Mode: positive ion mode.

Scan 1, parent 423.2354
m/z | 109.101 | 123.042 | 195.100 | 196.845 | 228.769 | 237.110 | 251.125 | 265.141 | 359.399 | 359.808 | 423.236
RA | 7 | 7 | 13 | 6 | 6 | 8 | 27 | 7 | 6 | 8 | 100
label | C8H13+ | C5H8NaO2+ | C9H16NaO3+ | - | - | C11H18NaO4+ | C12H20NaO4+ | C13H22NaO4+ | - | - | C21H36NaO7+ (precursor)
Interpretation: Ion formula C21H36NaO7+; adduct and structure open. RT 2.4 min.

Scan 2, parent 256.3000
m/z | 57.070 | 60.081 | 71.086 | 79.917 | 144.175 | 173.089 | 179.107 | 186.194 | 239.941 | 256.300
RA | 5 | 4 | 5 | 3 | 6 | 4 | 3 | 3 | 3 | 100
label | C4H9+ | C3H10N+ | C5H11+ | - | C9H22N+ | - | - | - | - | C17H38N+ (precursor)
Interpretation: Ion formula C17H38N+; adduct and structure open. Class: Organonitrogen compounds. RT 5.9 min.

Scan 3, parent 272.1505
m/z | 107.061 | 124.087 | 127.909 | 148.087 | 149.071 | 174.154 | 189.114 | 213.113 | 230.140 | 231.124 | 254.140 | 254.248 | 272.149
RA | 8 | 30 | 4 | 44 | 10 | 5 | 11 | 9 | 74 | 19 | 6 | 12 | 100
label | C6H7N2+ | C6H10N3+ | - | C8H10N3+ | C8H9N2O+ | - | C10H13N4+ (loss of C4H5NO) | C12H13N4+ (loss of C2H5NO) | C12H16N5+ (loss of C2H2O) | C12H15N4O+ (loss of C2H3N) | C14H16N5+ (loss of H2O) | - | C14H18N5O+ (precursor)
Interpretation: Ion formula C14H18N5O+; adduct and structure open. Another ion of the same compound would help confirm this. RT 5.9 min.

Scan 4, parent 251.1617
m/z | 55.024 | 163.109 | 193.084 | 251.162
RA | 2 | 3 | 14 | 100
label | - | C9H16NaO+ (loss of C4H8O2) | C9H14NaO3+ (loss of C4H10) | C13H24NaO3+ (precursor)
Interpretation: Ion formula C13H24NaO3+; adduct and structure open. RT 10.1 min.
Candidates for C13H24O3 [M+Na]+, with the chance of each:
- menthyl lactate, CC1CCC(C(C)C)C(OC(=O)C(C)O)C1, p=0.35
- something else, p=0.65

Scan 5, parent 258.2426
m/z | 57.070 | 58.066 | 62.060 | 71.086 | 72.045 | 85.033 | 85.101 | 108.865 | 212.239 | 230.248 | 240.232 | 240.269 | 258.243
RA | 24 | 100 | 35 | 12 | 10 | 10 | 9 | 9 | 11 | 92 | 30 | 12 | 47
label | C4H9+ | C3H8N+ | C2H8NO+ | C5H11+ | C3H6NO+ | - | C6H13+ | - | - | C14H32NO+ (loss of CO) | C15H30NO+ (loss of H2O) | - | C15H32NO2+ (precursor)
Interpretation: Likely formula C15H31NO2 ([M+H]+, ion C15H32NO2+). RT 10.6 min.
Candidates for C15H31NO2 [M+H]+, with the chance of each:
- CCCCCCCCCCCCN(C=O)CCO (in silico), p=0.20
- something else, p=0.80

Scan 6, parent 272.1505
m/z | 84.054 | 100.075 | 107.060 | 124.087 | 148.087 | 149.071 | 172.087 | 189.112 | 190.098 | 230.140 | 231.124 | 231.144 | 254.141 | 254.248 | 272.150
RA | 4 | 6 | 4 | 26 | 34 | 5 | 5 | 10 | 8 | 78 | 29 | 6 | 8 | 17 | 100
label | - | C5H10NO+ | C6H7N2+ | C6H10N3+ | C8H10N3+ | C8H9N2O+ | C10H10N3+ | - | C10H12N3O+ (loss of C4H6N2) | C12H16N5+ (loss of C2H2O) | C12H15N4O+ (loss of C2H3N) | - | C14H16N5+ (loss of H2O) | - | C14H18N5O+ (precursor)
Interpretation: Ion formula C14H18N5O+; adduct and structure open. Another ion of the same compound would help confirm this. RT 13.9 min.

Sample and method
Acquired on: Q Exactive
Study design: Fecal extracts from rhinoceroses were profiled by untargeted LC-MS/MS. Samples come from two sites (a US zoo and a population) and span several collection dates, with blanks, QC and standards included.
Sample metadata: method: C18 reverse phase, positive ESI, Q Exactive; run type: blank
Title: SD Zoo - Rhino fecal samples 2019
MassIVE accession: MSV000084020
